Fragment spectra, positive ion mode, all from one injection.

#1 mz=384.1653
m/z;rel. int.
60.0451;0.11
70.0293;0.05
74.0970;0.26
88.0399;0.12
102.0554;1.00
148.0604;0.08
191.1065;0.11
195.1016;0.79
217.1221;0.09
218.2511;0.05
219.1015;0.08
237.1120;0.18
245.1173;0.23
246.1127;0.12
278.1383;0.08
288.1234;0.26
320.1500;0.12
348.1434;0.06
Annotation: Likely formula C18H25NO8 ([M+H]+, ion C18H26NO8+). Likely class: Carboxylic acids and derivatives. Observed at 7.4 min.

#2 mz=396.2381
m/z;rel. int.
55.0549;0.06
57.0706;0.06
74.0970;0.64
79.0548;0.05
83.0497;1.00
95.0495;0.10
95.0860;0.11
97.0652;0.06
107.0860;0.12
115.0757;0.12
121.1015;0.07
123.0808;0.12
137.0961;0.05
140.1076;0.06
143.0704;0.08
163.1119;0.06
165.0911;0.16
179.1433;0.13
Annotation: Fragments: 165.0911 C10H13O2+, 83.0497 C5H7O+, 74.0970 C4H12N+. Best ion formula, uncertain: C21H34NO6+. Observed at 7.4 min.

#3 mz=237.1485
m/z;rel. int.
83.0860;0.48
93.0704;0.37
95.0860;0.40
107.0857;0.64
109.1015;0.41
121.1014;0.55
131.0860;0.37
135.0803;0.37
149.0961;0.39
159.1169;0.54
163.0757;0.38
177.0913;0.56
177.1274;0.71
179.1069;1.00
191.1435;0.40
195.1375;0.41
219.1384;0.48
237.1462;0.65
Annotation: Fragments: 179.1069 C11H15O2+, 177.1274 C12H17O+, 177.0913 C11H13O2+, 159.1169 C12H15+, 121.1014 C9H13+, 107.0857 C8H11+. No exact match. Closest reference: Walleminone, C=C1CC(O)C(O)C(C)C(=O)CC2C1CC2(C)C ([M+H-H2O]+ 235.1693), shifted by +1.9793 (+O -CH2). Ion formula C14H21O3+. Treat the relationship as a lead only. Observed at 7.5 min.

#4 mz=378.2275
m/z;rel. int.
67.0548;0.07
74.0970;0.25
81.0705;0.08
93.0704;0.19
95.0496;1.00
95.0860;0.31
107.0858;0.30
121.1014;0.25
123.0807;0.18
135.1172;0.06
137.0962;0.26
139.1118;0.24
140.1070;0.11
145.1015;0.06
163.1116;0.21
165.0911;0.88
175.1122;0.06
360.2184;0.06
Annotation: The ion is C21H32NO5+. Observed at 7.5 min.

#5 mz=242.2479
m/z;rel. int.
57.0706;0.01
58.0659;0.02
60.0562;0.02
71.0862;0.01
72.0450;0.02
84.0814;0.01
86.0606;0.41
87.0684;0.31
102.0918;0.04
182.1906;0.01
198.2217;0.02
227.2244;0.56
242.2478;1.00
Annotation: Assigned ions: 102.0918 C5H12NO+, 86.0606 C4H8NO+. The ion is C15H32NO+. Observed at 7.6 min.

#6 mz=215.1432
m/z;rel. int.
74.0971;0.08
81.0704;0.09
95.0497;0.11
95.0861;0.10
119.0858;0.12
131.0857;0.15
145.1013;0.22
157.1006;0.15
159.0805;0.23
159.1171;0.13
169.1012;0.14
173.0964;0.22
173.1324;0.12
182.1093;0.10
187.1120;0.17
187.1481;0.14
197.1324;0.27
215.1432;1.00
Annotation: The ion is C15H19O+. Likely class: Prenol lipids. Observed at 7.6 min.

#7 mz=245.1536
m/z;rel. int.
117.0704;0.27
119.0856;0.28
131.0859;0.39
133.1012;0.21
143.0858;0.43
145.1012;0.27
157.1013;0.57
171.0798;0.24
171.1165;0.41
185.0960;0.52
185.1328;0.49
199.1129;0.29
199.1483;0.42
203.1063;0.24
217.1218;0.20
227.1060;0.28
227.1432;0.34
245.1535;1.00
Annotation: Main product ions: 199.1483 C15H19+, 185.1328 C14H17+, 185.0960 C13H13O+, 171.1165 C13H15+, 157.1013 C12H13+, 143.0858 C11H11+. The ion is C16H21O2+. Observed at 7.7 min.

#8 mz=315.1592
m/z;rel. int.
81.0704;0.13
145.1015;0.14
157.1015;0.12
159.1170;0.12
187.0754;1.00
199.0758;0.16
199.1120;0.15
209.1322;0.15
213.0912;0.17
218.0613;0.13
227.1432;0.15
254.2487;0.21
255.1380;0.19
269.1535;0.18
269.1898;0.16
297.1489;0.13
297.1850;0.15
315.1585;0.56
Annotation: The ion is C19H23O4+. Observed at 7.8 min.

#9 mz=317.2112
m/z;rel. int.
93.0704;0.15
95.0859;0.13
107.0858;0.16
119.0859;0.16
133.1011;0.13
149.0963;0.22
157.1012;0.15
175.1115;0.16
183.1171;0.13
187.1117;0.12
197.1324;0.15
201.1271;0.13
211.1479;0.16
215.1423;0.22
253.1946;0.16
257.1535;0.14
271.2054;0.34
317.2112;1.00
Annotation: Main product ions: 271.2054 C19H27O+, 149.0963 C10H13O+. The ion is C20H29O3+. Observed at 7.8 min.
Candidates, with the chance of each: CC(C)C1(O)C=C2C(=O)CC3C(C)(C(=O)O)CCCC3(C)C2CC1 as [M+H-H2O]+: 0.06 | 7-oxo-13-epi-pimara-8,15-dien-18-oic acid, C=CC1(C)CCC2=C(C1)C(=O)CC1C(C)(C(=O)O)CCCC21C as [M+H]+: 0.04 | CC(C)C1=CC2=CCC3C(C)(C(=O)O)CCCC3(C)C2CC1=O as [M+H]+: 0.03 | CC(C)c1ccc2c(c1)C(O)CC1C(C)(C(=O)O)CCCC21C as [M+H]+: 0.03 | other: 0.84

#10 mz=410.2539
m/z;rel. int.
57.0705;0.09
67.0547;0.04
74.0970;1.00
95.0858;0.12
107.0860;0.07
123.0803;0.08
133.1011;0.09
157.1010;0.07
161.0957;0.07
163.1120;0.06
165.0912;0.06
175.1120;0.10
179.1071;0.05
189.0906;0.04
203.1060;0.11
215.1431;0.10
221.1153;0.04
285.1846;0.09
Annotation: The ion is C22H36NO6+. Observed at 7.8 min.

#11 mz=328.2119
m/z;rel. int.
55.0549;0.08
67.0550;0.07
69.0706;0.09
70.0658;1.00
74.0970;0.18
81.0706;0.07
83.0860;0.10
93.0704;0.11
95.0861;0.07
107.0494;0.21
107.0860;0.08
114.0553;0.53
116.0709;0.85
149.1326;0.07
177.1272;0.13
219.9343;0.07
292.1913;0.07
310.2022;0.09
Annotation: The ion is C17H30NO5+. Likely class: Carboxylic acids and derivatives. Observed at 7.8 min.

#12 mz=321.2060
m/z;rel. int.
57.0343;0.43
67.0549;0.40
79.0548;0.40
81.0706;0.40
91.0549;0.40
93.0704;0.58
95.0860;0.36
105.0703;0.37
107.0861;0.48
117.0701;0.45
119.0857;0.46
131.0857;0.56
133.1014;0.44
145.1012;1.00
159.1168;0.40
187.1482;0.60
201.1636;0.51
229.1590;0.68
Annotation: Fragments: 229.1590 C16H21O+, 187.1482 C14H19+, 145.1012 C11H13+. The ion is C19H29O4+. Observed at 7.8 min.

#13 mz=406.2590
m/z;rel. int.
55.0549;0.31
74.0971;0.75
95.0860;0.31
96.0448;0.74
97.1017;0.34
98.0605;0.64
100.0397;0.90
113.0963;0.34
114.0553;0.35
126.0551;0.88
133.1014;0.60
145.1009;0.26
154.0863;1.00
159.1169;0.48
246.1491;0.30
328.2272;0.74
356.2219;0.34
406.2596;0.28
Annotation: Fragment formulas: 328.2272 C21H30NO2+, 154.0863 C8H12NO2+, 126.0551 C6H8NO2+, 100.0397 C4H6NO2+, 96.0448 C5H6NO+, 74.0971 C4H12N+. The ion is C23H36NO5+. Observed at 7.8 min.

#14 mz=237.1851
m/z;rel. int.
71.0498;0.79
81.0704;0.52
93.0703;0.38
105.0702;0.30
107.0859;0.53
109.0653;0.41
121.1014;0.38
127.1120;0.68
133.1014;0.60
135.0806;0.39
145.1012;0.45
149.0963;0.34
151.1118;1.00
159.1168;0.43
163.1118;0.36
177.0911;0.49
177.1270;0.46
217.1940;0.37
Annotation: The ion is C15H25O2+. Observed at 8.0 min.

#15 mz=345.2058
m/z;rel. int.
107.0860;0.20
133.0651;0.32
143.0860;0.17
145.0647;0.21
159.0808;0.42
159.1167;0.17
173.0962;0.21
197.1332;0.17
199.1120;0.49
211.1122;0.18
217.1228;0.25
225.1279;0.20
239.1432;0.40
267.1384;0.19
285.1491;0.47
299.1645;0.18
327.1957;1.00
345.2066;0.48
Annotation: Likely formula C21H28O4 ([M+H]+, ion C21H29O4+). Observed at 8.0 min.
Candidates for C21H28O4 [M+H]+, with the chance of each: Methyl 15-hydroxy-7-oxodehydroabietate, COC(=O)C1(C)CCCC2(C)c3ccc(C(C)(C)O)cc3C(=O)CC12: 0.08 | CC(C)c1cc2c(cc1C(=O)O)C1(C)CCCC(C)(C(=O)O)C1CC2: 0.07 | CC12CCC3c4ccc(O)cc4CCC3C1C(CCC(=O)O)CC2O: 0.04 | CCC(C)(O)c1ccc2c(c1)C(=O)CC1C(C)(C(=O)O)CCCC21C (in silico): 0.03 | other: 0.78

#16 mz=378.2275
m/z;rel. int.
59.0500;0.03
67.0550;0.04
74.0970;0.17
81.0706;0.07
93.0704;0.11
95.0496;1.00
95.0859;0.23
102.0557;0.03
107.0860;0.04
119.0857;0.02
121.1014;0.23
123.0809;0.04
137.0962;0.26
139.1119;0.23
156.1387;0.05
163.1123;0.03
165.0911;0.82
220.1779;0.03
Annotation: The ion is C21H32NO5+. Observed at 8.0 min.

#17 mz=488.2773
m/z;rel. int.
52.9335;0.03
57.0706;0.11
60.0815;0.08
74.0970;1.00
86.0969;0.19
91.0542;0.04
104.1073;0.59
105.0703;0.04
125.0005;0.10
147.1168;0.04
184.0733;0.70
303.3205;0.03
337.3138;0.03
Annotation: Fragments: 184.0733 C5H15NO4P+, 74.0970 C4H12N+. Level 3: LPC 16:4 | C24H42NO7P | [M+H]+. Observed at 8.0 min.

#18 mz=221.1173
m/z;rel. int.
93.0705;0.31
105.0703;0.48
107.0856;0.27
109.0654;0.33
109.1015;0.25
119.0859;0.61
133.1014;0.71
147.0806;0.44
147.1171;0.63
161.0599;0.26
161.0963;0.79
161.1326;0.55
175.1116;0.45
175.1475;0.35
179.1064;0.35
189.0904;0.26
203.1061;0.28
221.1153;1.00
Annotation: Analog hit: Eremofortin B | CC(C)=C1CC2(C)C(=CC1=O)C1OC1C(O)C2C | [M+H]+ | delta -28.0313 | -C2H4. So [M+H]+ of C13H16O3. The link is tentative. Observed at 8.0 min.

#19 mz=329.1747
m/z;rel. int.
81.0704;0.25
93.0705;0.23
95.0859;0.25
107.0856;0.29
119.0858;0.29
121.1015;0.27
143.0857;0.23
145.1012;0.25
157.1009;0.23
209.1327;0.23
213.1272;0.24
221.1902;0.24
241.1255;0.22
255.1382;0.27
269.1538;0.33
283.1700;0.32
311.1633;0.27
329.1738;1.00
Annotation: Assigned ions: 283.1700 C19H23O2+, 269.1538 C18H21O2+, 107.0856 C8H11+. The ion is C20H25O4+. Observed at 8.2 min.

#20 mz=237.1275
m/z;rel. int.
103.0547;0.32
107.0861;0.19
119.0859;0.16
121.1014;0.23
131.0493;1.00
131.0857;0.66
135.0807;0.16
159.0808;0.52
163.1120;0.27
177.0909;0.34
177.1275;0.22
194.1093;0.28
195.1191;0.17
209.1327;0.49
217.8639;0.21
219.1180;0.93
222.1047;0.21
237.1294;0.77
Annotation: Fragments: 219.1180 C17H15+, 131.0493 C9H7O+. The ion is C17H17O+. Observed at 8.2 min.

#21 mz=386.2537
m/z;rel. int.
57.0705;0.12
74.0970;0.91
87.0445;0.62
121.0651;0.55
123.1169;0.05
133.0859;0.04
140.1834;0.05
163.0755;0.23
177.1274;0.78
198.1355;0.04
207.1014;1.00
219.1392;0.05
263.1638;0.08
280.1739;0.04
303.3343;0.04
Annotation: The ion is C20H36NO6+. Likely class: Benzene and substituted derivatives. Observed at 8.2 min.

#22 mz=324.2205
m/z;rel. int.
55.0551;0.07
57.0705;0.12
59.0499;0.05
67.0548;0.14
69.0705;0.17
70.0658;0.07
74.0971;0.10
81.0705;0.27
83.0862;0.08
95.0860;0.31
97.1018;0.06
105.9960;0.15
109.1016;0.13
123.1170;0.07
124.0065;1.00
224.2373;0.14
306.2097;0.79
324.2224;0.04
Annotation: Likely formula C15H33NO4S ([M+H]+, ion C15H34NO4S+). Likely class: Organic sulfonic acids and derivatives. Observed at 8.2 min.
Candidates for C15H33NO4S [M+H]+, with the chance of each: CCCCCCCCCCCCC(O)C(N)CS(=O)(=O)O (in silico): 0.16 | other: 0.84

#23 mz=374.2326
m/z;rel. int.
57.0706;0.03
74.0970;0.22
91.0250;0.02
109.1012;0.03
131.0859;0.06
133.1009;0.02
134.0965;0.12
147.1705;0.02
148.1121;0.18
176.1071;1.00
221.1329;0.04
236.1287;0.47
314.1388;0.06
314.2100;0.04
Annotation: The ion is C22H32NO4+. Observed at 8.3 min.

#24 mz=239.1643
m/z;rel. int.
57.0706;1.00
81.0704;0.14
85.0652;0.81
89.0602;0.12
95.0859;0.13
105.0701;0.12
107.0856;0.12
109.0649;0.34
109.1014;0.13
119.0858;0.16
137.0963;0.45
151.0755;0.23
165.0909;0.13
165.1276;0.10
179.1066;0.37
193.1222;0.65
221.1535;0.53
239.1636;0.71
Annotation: Likely formula C14H22O3 ([M+H]+, ion C14H23O3+). Observed at 8.3 min.

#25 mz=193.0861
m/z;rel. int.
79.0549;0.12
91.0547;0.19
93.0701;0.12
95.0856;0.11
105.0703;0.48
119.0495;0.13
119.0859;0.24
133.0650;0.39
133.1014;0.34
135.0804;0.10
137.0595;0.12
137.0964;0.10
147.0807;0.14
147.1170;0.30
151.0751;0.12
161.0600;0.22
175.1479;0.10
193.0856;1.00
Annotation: Fragments: 133.0650 C9H9O+, 105.0703 C8H9+. The ion is C11H13O3+. Observed at 8.4 min.

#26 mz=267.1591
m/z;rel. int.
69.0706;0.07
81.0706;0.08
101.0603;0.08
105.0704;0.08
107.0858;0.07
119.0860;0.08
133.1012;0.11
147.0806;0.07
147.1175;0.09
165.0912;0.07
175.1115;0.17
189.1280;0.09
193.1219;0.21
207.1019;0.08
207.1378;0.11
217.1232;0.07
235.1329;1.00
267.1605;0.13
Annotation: Fragments: 235.1329 C14H19O3+, 193.1219 C12H17O2+, 175.1115 C12H15O+, 133.1012 C10H13+. Level 3: related to the [M+H]+ ion of Methyl jasmonate, CCC=CCC1C(=O)CCC1CC(=O)OC, with +C2H2O (+42.0106 Da). So [M+H]+ of C15H22O4. The formula is firmer than the structure. Observed at 8.4 min.

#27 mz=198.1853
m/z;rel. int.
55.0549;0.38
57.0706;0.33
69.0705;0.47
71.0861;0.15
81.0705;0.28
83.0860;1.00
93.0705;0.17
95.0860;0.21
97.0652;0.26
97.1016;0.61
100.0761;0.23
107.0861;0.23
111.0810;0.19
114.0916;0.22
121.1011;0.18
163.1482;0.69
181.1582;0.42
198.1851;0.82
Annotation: The ion is C12H24NO+. Likely class: Fatty Acyls. Observed at 8.5 min.

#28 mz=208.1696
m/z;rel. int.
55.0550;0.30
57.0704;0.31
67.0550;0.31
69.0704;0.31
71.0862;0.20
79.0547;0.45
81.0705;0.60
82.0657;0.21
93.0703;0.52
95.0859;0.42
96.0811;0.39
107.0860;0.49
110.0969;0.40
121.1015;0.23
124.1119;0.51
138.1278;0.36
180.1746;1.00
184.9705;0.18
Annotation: The ion is C13H22NO+. Observed at 8.5 min.

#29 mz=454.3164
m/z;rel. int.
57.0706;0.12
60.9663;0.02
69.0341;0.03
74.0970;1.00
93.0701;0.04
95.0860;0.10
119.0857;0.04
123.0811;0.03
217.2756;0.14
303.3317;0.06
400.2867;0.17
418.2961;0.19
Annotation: The ion is C25H44NO6+. Observed at 8.6 min.

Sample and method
Source given for the study: environmental samples
MS platform: Q Exactive HF
Preparation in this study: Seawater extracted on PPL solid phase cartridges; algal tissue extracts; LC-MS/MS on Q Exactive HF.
Water position: Benthos
Material: seawater dissolved organic matter
Setting: kelp forest site 1
Extract: PPL solid phase extraction
Study: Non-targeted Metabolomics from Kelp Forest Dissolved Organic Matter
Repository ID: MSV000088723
